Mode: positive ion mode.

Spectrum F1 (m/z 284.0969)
109.045 <5.10>; 110.032 <24.05>; 120.080 <6.54> [C8H10N+]; 120.968 <4.02>; 134.046 <4.38>;
135.028 <70.17> [C4H7O5+]; 136.008 <3.66>; 136.031 <12.46>; 137.035 <3.55>; 141.052 <3.24>;
152.054 <100.00> [C4H10NO5+]; 153.039 <33.67> [C5H5N4O2+]; 154.042 <4.79>
Interpretation: C10H14N5O5+; most likely C10H13N5O5 as [M+H]+. No structure assigned. Likely class: Purine nucleosides. (p = 0.96). It comes off at 51 s.
Structure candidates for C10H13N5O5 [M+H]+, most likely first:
Guanosine, Nc1nc2c(ncn2C2OC(CO)C(O)C2O)c(=O)[nH]1 42%
other 58%

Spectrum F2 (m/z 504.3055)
120.963 <12.47>; 145.994 <4.19>; 176.988 <7.69>; 195.001 <14.38> [C3H9NaO6P+]; 317.225 <3.98>;
341.302 <33.11> [C21H41O3+]; 342.308 <8.33>; 345.270 <3.98>; 347.152 <4.67>; 381.296 <9.07> [C21H42NaO4+];
382.295 <5.04>; 443.249 <15.01> [C21H41NaO6P+]; 444.263 <5.52>; 461.263 <100.00> [C21H43NaO7P+]; 461.329 <5.89>;
462.268 <18.41>; 463.275 <4.61>; 504.305 <4.14> [precursor]
Interpretation: C23H48NO7P, [M+Na]+: LPE 18:0 or an isomer (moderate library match). The spectrum gives chain length, not branching or attachment site. Class: lysophosphatidylethanolamine. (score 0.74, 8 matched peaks). It comes off at 439 s.

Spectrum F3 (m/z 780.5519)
86.094 <5.22>; 104.103 <12.21>; 118.082 <5.58>; 184.071 <100.00>; 185.075 <11.33>;
264.030 <6.28>; 264.271 <7.26>; 273.129 <5.84>; 289.137 <5.84>; 392.060 <5.31>;
542.484 <7.08>; 597.483 <5.84>; 620.500 <5.49>; 639.505 <5.84>; 685.409 <5.49>;
721.473 <10.71> [C41H70O8P+]; 725.547 <7.70> [C42H78O7P+]; 780.543 <11.41> [precursor]
Interpretation: The ion is C44H79NO8P+. (p = 0.98). It comes off at 521 s.

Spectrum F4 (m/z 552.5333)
82.066 <7.79> [C5H8N+]; 88.071 <7.46>; 106.061 <6.49>; 110.066 <6.71>; 135.075 <7.14>;
227.005 <7.36>; 252.263 <24.24>; 264.265 <100.00>; 265.268 <36.35>; 270.298 <7.46>;
278.241 <9.31>; 278.285 <11.90> [C19H36N+]; 280.289 <6.82>; 282.276 <14.93>; 314.106 <6.82>;
490.434 <6.71>; 534.510 <8.44>; 550.629 <14.83>
Interpretation: Lipid: Cer 18:1;O2/17:0 (C35H69NO3, [M+H]+). It comes off at 591 s.

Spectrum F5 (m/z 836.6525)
115.072 <16.47>; 149.130 <17.19>; 174.090 <14.09> [C11H12NO+]; 184.046 <13.12>; 184.073 <16.22>;
205.119 <17.42>; 214.249 <13.12>; 216.926 <13.12>; 307.223 <13.12> [C19H31O3+]; 362.313 <14.32>;
373.919 <12.89>; 461.208 <13.12>; 747.477 <14.09>; 750.624 <12.65>; 779.479 <14.56>;
820.379 <13.12>; 832.603 <13.84>; 836.654 <100.00> [precursor]
Interpretation: Precursor ion composition C49H91NO7P+; no structure assigned. It comes off at 667 s.

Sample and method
Study organism: Homo sapiens
Acquired on: maXis
Preparation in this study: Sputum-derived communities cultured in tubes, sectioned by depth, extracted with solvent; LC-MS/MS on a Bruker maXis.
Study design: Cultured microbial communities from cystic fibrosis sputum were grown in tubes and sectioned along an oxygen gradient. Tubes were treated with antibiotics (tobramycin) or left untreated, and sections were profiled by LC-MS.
Material: sputum culture section
Treatment: untreated
Data set: 3D WinCF Tubes
Tags: cystic fibrosis
